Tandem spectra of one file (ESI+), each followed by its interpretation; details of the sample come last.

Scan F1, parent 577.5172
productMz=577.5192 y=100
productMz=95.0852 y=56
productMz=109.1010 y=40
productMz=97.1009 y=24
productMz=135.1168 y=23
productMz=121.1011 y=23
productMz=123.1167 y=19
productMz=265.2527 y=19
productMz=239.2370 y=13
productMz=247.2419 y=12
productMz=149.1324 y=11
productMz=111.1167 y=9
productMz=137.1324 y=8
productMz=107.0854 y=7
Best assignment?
The ion is C37H69O4+. Estimated probability 1.00. Retention 1696 s.
Peaks: 95.0852 C7H11+; 97.1009 C7H13+; 107.0854 C8H11+; 109.1010 C8H13+; 111.1167 C8H15+; 121.1011 C9H13+; 123.1167 C9H15+; 135.1168 C10H15+; 137.1324 C10H17+; 149.1324 C11H17+; 239.2370 C16H31O+; 247.2419 C18H31+; 265.2527 C18H33O+; 577.5192 C37H69O4+ (precursor)

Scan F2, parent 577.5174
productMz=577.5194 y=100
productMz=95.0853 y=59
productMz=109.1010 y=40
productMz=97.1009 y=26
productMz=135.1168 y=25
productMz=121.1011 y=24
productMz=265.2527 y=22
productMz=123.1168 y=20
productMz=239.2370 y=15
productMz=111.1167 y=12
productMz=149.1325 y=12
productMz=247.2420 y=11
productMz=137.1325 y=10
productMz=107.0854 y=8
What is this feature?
The ion is C37H69O4+. Class: Glycerolipids. Estimated probability 1.00. Retention 1686 s.
Peaks: 95.0853 C7H11+; 97.1009 C7H13+; 107.0854 C8H11+; 109.1010 C8H13+; 111.1167 C8H15+; 121.1011 C9H13+; 123.1168 C9H15+; 135.1168 C10H15+; 137.1325 C10H17+; 149.1325 C11H17+; 239.2370 C16H31O+; 247.2420 C18H31+; 265.2527 C18H33O+; 577.5194 C37H69O4+ (precursor)

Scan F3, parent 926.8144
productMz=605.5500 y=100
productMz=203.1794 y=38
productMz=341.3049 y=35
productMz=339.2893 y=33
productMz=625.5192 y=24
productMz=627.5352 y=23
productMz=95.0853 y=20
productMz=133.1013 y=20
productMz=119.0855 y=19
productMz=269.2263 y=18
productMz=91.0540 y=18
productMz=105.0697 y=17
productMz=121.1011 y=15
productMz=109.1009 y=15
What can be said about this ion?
triacylglycerol; TG 56:5; C59H104O6; [M+NH4]+. Retention 1686 s.
Peaks: 91.0540 C7H7+; 95.0853 C7H11+; 105.0697 C8H9+; 109.1009 C8H13+; 119.0855 C9H11+; 121.1011 C9H13+; 133.1013 C10H13+; 203.1794 C15H23+; 269.2263 C20H29+; 339.2893 C21H39O3+; 341.3049 C21H41O3+; 605.5500 C39H73O4+; 625.5192 C41H69O4+; 627.5352 C41H71O4+

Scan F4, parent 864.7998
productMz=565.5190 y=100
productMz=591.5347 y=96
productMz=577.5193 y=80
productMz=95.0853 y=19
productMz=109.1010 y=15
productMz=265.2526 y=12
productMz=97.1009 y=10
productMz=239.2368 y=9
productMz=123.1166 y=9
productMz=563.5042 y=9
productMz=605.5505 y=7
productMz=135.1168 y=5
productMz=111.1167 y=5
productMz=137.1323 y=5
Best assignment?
Level 3: TG 51:1 | C54H102O6 | [M+NH4]+. Retention 1698 s.
Peaks: 95.0853 C7H11+; 97.1009 C7H13+; 109.1010 C8H13+; 111.1167 C8H15+; 123.1166 C9H15+; 135.1168 C10H15+; 137.1323 C10H17+; 239.2368 C16H31O+; 265.2526 C18H33O+; 563.5042 C36H67O4+; 565.5190 C36H69O4+; 577.5193 C37H69O4+; 591.5347 C38H71O4+; 605.5505 C39H73O4+

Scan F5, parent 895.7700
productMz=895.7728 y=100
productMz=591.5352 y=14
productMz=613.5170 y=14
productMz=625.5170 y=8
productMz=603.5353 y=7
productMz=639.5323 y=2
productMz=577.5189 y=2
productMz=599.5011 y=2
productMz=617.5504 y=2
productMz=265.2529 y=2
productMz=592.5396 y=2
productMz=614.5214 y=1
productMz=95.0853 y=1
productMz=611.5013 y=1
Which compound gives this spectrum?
C56H104NaO6+; most likely C56H104O6 as [M+Na]+. No structure assigned. Estimated probability 0.98. Retention 1702 s.
Peaks: 95.0853 C7H11+; 265.2529 C18H33O+; 577.5189 C37H69O4+; 591.5352 C38H71O4+; 603.5353 C39H71O4+; 611.5013 C38H68NaO4+; 617.5504 C40H73O4+; 625.5170 C39H70NaO4+; 639.5323 C40H72NaO4+; 895.7728 C56H104NaO6+ (precursor)

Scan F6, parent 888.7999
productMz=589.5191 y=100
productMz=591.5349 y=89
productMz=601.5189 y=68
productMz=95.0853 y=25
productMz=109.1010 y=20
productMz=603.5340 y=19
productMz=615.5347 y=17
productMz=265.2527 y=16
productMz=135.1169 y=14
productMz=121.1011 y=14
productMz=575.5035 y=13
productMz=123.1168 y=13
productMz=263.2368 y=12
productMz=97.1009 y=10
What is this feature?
Lipid: TG 53:3 (C56H102O6, [M+NH4]+). Retention 1682 s.
Peaks: 95.0853 C7H11+; 97.1009 C7H13+; 109.1010 C8H13+; 121.1011 C9H13+; 123.1168 C9H15+; 135.1169 C10H15+; 263.2368 C18H31O+; 265.2527 C18H33O+; 575.5035 C37H67O4+; 589.5191 C38H69O4+; 591.5349 C38H71O4+; 601.5189 C39H69O4+; 603.5340 C39H71O4+; 615.5347 C40H71O4+

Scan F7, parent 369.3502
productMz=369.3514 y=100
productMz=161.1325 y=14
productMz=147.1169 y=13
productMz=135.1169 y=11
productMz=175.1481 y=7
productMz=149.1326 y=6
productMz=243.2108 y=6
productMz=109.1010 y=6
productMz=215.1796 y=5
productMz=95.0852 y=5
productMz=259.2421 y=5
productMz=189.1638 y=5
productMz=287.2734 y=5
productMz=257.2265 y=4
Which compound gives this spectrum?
The ion is C27H45+. Class: Steroids and steroid derivatives. Estimated probability 1.00. Retention 1689 s.
Peaks: 95.0852 C7H11+; 109.1010 C8H13+; 135.1169 C10H15+; 147.1169 C11H15+; 149.1326 C11H17+; 161.1325 C12H17+; 175.1481 C13H19+; 189.1638 C14H21+; 215.1796 C16H23+; 243.2108 C18H27+; 257.2265 C19H29+; 259.2421 C19H31+; 287.2734 C21H35+ loss of C6H10; 369.3514 C27H45+ (precursor)

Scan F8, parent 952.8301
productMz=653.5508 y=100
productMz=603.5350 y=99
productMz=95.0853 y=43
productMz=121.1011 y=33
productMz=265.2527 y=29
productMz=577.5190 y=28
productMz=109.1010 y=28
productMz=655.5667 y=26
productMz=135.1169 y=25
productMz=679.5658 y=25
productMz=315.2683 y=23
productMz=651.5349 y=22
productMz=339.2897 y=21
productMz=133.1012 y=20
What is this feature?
Lipid: TG 58:6 (C61H106O6, [M+NH4]+). Retention 1677 s.
Peaks: 95.0853 C7H11+; 109.1010 C8H13+; 121.1011 C9H13+; 133.1012 C10H13+; 135.1169 C10H15+; 265.2527 C18H33O+; 315.2683 C22H35O+; 339.2897 C21H39O3+; 577.5190 C37H69O4+; 603.5350 C39H71O4+; 651.5349 C43H71O4+; 653.5508 C43H73O4+; 655.5667 C43H75O4+; 679.5658 C45H75O4+

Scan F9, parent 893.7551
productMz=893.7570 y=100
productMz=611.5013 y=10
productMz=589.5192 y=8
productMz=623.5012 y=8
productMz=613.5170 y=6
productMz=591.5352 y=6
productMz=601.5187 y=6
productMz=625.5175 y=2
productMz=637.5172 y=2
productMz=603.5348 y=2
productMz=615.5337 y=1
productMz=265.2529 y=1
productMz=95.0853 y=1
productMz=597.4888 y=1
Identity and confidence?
C56H102NaO6+; most likely C56H102O6 as [M+Na]+. No structure assigned. Class: Glycerolipids. Estimated probability 0.95. Retention 1679 s.
Peaks: 95.0853 C7H11+; 265.2529 C18H33O+; 589.5192 C38H69O4+; 591.5352 C38H71O4+; 597.4888 C39H65O4+; 601.5187 C39H69O4+; 603.5348 C39H71O4+; 623.5012 C39H68NaO4+; 637.5172 C40H70NaO4+; 893.7570 C56H102NaO6+ (precursor)

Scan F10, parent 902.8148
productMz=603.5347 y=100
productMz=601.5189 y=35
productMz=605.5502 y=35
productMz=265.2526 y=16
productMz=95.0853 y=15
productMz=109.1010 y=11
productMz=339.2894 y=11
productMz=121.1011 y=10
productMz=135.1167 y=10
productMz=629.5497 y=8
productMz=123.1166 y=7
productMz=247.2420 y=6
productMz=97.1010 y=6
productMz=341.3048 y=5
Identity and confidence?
Lipid: TG 54:3 (C57H104O6, [M+NH4]+). Only the total of carbons and double bonds is known. Retention 1702 s.
Peaks: 95.0853 C7H11+; 97.1010 C7H13+; 109.1010 C8H13+; 121.1011 C9H13+; 123.1166 C9H15+; 135.1167 C10H15+; 247.2420 C18H31+; 265.2526 C18H33O+; 339.2894 C21H39O3+; 341.3048 C21H41O3+; 601.5189 C39H69O4+; 603.5347 C39H71O4+; 605.5502 C39H73O4+; 629.5497 C41H73O4+

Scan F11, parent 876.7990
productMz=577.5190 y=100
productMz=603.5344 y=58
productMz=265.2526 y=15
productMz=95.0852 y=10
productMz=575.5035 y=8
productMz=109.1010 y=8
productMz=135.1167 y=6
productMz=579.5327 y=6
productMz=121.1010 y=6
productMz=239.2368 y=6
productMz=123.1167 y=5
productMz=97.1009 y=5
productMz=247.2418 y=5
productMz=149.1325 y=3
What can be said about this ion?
Level 3: TG 52:2 | C55H102O6 | [M+NH4]+. Sum composition; the individual chains are not resolved. Retention 1691 s.
Peaks: 95.0852 C7H11+; 97.1009 C7H13+; 109.1010 C8H13+; 121.1010 C9H13+; 123.1167 C9H15+; 135.1167 C10H15+; 239.2368 C16H31O+; 247.2418 C18H31+; 265.2526 C18H33O+; 575.5035 C37H67O4+; 577.5190 C37H69O4+; 579.5327 C37H71O4+; 603.5344 C39H71O4+

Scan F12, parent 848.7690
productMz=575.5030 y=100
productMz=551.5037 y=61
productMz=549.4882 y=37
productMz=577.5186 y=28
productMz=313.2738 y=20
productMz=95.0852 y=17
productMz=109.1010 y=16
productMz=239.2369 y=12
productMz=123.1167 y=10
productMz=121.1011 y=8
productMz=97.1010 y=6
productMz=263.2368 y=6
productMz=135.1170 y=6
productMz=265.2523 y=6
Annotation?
Level 3: TG 50:2 | C53H98O6 | [M+NH4]+. Retention 1674 s.
Peaks: 95.0852 C7H11+; 97.1010 C7H13+; 109.1010 C8H13+; 121.1011 C9H13+; 123.1167 C9H15+; 135.1170 C10H15+; 239.2369 C16H31O+; 263.2368 C18H31O+; 265.2523 C18H33O+; 313.2738 C19H37O3+; 549.4882 C35H65O4+; 551.5037 C35H67O4+; 575.5030 C37H67O4+; 577.5186 C37H69O4+

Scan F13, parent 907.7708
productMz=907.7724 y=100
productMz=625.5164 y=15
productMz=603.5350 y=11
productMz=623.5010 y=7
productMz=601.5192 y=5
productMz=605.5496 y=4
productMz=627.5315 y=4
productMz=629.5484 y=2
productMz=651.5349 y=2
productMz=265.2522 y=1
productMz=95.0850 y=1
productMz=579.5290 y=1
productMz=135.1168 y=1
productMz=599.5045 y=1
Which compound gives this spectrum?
C57H104NaO6+; most likely C57H104O6 as [M+Na]+. No structure assigned. Class: Glycerolipids. Estimated probability 0.96. Retention 1703 s.
Peaks: 95.0850 C7H11+; 135.1168 C10H15+; 265.2522 C18H33O+; 599.5045 C39H67O4+; 601.5192 C39H69O4+; 603.5350 C39H71O4+; 623.5010 C39H68NaO4+; 627.5315 C39H72NaO4+; 907.7724 C57H104NaO6+ (precursor)

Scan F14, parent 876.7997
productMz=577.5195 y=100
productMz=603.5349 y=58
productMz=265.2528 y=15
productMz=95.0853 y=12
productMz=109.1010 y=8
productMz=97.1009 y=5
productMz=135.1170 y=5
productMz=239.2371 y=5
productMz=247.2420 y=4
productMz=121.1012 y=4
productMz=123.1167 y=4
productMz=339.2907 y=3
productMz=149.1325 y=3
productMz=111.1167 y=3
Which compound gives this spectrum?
[M+NH4]+ of TG 52:2, C55H102O6 (rule-based lipid annotation). Retention 1682 s.
Peaks: 95.0853 C7H11+; 97.1009 C7H13+; 109.1010 C8H13+; 121.1012 C9H13+; 123.1167 C9H15+; 135.1170 C10H15+; 239.2371 C16H31O+; 247.2420 C18H31+; 265.2528 C18H33O+; 577.5195 C37H69O4+; 603.5349 C39H71O4+

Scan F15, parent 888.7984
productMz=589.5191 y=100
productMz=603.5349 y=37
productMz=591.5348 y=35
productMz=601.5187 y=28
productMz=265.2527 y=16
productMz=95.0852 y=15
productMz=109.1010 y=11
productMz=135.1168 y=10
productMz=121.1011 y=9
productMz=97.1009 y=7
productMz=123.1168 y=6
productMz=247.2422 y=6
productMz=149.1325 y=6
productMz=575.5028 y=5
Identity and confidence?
Lipid: TG 53:3 (C56H102O6, [M+NH4]+). Retention 1673 s.
Peaks: 95.0852 C7H11+; 97.1009 C7H13+; 109.1010 C8H13+; 121.1011 C9H13+; 123.1168 C9H15+; 135.1168 C10H15+; 149.1325 C11H17+; 247.2422 C18H31+; 265.2527 C18H33O+; 575.5028 C37H67O4+; 589.5191 C38H69O4+; 591.5348 C38H71O4+; 601.5187 C39H69O4+; 603.5349 C39H71O4+

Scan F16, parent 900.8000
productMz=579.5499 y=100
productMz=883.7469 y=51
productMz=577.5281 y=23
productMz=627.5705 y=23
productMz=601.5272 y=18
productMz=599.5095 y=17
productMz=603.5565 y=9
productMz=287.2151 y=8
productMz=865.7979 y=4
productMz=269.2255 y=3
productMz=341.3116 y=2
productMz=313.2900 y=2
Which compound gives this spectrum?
Best ion formula, uncertain: C57H106NO6+. Retention 1685 s.
Peaks: 579.5499 C41H71O+; 603.5565 C36H75O6+; 627.5705 C42H75O3+

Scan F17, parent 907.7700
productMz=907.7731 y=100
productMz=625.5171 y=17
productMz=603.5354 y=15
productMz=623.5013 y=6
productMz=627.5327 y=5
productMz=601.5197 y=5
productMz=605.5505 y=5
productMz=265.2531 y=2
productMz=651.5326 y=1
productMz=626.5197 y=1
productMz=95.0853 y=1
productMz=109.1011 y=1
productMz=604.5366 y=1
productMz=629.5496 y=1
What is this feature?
C57H104NaO6+; most likely C57H104O6 as [M+Na]+. No structure assigned. Estimated probability 0.98. Retention 1692 s.
Peaks: 95.0853 C7H11+; 109.1011 C8H13+; 265.2531 C18H33O+; 601.5197 C39H69O4+; 603.5354 C39H71O4+; 605.5505 C39H73O4+; 623.5013 C39H68NaO4+; 651.5326 C41H72NaO4+; 907.7731 C57H104NaO6+ (precursor)

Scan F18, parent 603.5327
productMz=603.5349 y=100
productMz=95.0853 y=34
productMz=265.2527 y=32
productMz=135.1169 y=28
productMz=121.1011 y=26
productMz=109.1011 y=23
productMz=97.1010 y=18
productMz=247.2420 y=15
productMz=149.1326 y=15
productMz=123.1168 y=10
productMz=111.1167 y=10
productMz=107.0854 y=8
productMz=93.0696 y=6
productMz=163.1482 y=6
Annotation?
The ion is C39H71O4+. Estimated probability 1.00. Retention 1687 s.
Peaks: 93.0696 C7H9+; 95.0853 C7H11+; 97.1010 C7H13+; 107.0854 C8H11+; 109.1011 C8H13+; 111.1167 C8H15+; 121.1011 C9H13+; 123.1168 C9H15+; 135.1169 C10H15+; 149.1326 C11H17+; 163.1482 C12H19+; 247.2420 C18H31+; 265.2527 C18H33O+; 603.5349 C39H71O4+ (precursor)

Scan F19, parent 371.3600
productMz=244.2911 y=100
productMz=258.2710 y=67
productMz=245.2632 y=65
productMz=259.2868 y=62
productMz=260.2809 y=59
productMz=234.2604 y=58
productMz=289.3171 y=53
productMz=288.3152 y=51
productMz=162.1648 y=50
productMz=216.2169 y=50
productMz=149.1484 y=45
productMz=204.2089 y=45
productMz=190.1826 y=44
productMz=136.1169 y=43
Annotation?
No confident match or formula. Retention 1713 s.

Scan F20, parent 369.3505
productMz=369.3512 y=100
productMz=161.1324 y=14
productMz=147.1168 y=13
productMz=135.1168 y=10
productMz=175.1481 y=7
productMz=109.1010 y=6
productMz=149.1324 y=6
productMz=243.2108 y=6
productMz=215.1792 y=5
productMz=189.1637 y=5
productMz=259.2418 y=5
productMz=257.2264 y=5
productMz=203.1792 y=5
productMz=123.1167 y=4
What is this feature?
The ion is C27H45+. Estimated probability 1.00. Retention 1680 s.
Peaks: 109.1010 C8H13+; 123.1167 C9H15+; 135.1168 C10H15+; 147.1168 C11H15+; 149.1324 C11H17+; 161.1324 C12H17+; 175.1481 C13H19+; 189.1637 C14H21+; 203.1792 C15H23+; 215.1792 C16H23+; 243.2108 C18H27+; 257.2264 C19H29+; 259.2418 C19H31+; 369.3512 C27H45+ (precursor)

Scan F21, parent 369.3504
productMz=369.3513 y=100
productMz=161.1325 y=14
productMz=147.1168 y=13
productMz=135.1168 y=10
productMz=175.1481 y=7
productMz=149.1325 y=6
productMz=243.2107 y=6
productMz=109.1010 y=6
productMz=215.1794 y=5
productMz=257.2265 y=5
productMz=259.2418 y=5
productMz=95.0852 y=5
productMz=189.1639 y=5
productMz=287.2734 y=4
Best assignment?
The ion is C27H45+. Class: Steroids and steroid derivatives. Estimated probability 1.00. Retention 1699 s.
Peaks: 95.0852 C7H11+; 109.1010 C8H13+; 135.1168 C10H15+; 147.1168 C11H15+; 149.1325 C11H17+; 161.1325 C12H17+; 175.1481 C13H19+; 189.1639 C14H21+; 215.1794 C16H23+; 243.2107 C18H27+; 257.2265 C19H29+; 259.2418 C19H31+; 287.2734 C21H35+ loss of C6H10; 369.3513 C27H45+ (precursor)

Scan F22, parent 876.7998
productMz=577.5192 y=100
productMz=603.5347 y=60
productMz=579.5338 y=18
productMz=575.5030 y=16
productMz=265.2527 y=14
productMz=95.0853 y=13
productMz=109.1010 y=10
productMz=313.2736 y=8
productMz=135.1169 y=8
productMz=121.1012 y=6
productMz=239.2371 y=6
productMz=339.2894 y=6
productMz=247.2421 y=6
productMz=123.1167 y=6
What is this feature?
Level 3: TG 52:2 | C55H102O6 | [M+NH4]+. Sum composition; the individual chains are not resolved. Retention 1701 s.
Peaks: 95.0853 C7H11+; 109.1010 C8H13+; 121.1012 C9H13+; 123.1167 C9H15+; 135.1169 C10H15+; 239.2371 C16H31O+; 247.2421 C18H31+; 265.2527 C18H33O+; 313.2736 C19H37O3+; 339.2894 C21H39O3+; 575.5030 C37H67O4+; 577.5192 C37H69O4+; 579.5338 C37H71O4+; 603.5347 C39H71O4+

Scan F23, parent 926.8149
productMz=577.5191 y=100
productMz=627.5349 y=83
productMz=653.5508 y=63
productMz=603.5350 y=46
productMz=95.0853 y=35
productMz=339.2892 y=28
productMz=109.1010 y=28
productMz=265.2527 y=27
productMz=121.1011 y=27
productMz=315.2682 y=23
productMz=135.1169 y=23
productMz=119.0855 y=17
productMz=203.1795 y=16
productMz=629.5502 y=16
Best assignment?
triacylglycerol; TG 56:5; C59H104O6; [M+NH4]+. Only the total of carbons and double bonds is known. Retention 1676 s.
Peaks: 95.0853 C7H11+; 109.1010 C8H13+; 119.0855 C9H11+; 121.1011 C9H13+; 135.1169 C10H15+; 203.1795 C15H23+; 265.2527 C18H33O+; 315.2682 C22H35O+; 339.2892 C21H39O3+; 577.5191 C37H69O4+; 603.5350 C39H71O4+; 627.5349 C41H71O4+; 629.5502 C41H73O4+; 653.5508 C43H73O4+

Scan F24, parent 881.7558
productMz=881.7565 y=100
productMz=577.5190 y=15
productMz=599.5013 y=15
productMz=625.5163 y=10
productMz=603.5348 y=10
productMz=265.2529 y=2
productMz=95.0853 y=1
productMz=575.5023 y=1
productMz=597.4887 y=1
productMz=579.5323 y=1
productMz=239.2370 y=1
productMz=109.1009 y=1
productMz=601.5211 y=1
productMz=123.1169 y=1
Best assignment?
C55H102NaO6+; most likely C55H102O6 as [M+Na]+. No structure assigned. Class: Glycerolipids. Estimated probability 0.94. Retention 1690 s.
Peaks: 95.0853 C7H11+; 109.1009 C8H13+; 239.2370 C16H31O+; 265.2529 C18H33O+; 577.5190 C37H69O4+; 603.5348 C39H71O4+; 625.5163 C39H70NaO4+; 881.7565 C55H102NaO6+ (precursor)

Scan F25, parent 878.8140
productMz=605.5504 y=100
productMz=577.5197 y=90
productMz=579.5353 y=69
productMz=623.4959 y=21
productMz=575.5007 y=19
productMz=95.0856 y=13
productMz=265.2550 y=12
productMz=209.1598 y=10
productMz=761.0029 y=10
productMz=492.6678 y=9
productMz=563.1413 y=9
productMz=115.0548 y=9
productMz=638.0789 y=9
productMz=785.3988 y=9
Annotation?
triacylglycerol; TG 52:1; C55H104O6; [M+NH4]+. Sum composition; the individual chains are not resolved. Retention 1715 s.
Peaks: 95.0856 C7H11+; 115.0548 C9H7+; 577.5197 C37H69O4+; 579.5353 C37H71O4+; 605.5504 C39H73O4+

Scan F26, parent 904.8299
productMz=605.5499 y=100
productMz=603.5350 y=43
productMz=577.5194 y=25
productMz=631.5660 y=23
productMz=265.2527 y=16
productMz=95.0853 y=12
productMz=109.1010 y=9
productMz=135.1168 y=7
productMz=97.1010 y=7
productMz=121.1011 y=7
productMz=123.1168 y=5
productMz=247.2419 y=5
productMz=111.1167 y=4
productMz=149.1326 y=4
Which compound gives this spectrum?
Lipid: TG 54:2 (C57H106O6, [M+NH4]+). Only the total of carbons and double bonds is known. Retention 1713 s.
Peaks: 95.0853 C7H11+; 97.1010 C7H13+; 109.1010 C8H13+; 111.1167 C8H15+; 121.1011 C9H13+; 123.1168 C9H15+; 135.1168 C10H15+; 247.2419 C18H31+; 265.2527 C18H33O+; 577.5194 C37H69O4+; 603.5350 C39H71O4+; 605.5499 C39H73O4+; 631.5660 C41H75O4+

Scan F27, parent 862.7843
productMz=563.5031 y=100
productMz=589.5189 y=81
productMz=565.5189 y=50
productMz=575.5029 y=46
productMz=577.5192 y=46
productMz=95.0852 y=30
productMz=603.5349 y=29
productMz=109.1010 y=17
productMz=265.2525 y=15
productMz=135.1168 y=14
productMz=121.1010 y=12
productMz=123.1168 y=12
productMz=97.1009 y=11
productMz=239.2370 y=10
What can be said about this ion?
Level 3: TG 51:2 | C54H100O6 | [M+NH4]+. Retention 1680 s.
Peaks: 95.0852 C7H11+; 97.1009 C7H13+; 109.1010 C8H13+; 121.1010 C9H13+; 123.1168 C9H15+; 135.1168 C10H15+; 239.2370 C16H31O+; 265.2525 C18H33O+; 563.5031 C36H67O4+; 565.5189 C36H69O4+; 575.5029 C37H67O4+; 577.5192 C37H69O4+; 589.5189 C38H69O4+; 603.5349 C39H71O4+

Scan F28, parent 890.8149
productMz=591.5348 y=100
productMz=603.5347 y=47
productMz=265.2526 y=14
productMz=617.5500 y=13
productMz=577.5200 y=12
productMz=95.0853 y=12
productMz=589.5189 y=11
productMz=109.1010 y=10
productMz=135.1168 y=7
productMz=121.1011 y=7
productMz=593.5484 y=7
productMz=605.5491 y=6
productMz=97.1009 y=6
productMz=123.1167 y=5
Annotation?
[M+NH4]+ of TG 53:2, C56H104O6 (rule-based lipid annotation). Retention 1705 s.
Peaks: 95.0853 C7H11+; 97.1009 C7H13+; 109.1010 C8H13+; 121.1011 C9H13+; 123.1167 C9H15+; 135.1168 C10H15+; 265.2526 C18H33O+; 577.5200 C37H69O4+; 589.5189 C38H69O4+; 591.5348 C38H71O4+; 593.5484 C38H73O4+; 603.5347 C39H71O4+; 605.5491 C39H73O4+; 617.5500 C40H73O4+

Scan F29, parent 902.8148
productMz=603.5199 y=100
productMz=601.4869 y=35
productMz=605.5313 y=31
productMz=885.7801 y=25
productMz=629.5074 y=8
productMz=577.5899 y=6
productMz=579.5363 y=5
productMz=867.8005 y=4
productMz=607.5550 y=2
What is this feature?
The ion is C57H108NO6+. Class: Glycerolipids. Estimated probability 0.99. Retention 1702 s.
Peaks: 577.5899 C39H77O2+; 579.5363 C37H71O4+; 603.5199 C38H69NO4+•

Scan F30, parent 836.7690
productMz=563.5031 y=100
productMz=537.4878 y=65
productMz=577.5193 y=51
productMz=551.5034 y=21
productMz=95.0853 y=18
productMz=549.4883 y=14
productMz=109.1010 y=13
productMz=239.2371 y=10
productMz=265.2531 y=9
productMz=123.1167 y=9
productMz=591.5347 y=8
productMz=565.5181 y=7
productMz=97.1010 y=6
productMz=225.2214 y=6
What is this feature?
Lipid: TG 49:1 (C52H98O6, [M+NH4]+). Retention 1674 s.
Peaks: 95.0853 C7H11+; 97.1010 C7H13+; 109.1010 C8H13+; 123.1167 C9H15+; 225.2214 C15H29O+; 239.2371 C16H31O+; 265.2531 C18H33O+; 537.4878 C34H65O4+; 549.4883 C35H65O4+; 551.5034 C35H67O4+; 563.5031 C36H67O4+; 565.5181 C36H69O4+; 577.5193 C37H69O4+; 591.5347 C38H71O4+

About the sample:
Mass spectrometer: LTQ Velos ETD
Method: LC-MS/MS lipidomics positive mode
Run type: pooled QC
Title: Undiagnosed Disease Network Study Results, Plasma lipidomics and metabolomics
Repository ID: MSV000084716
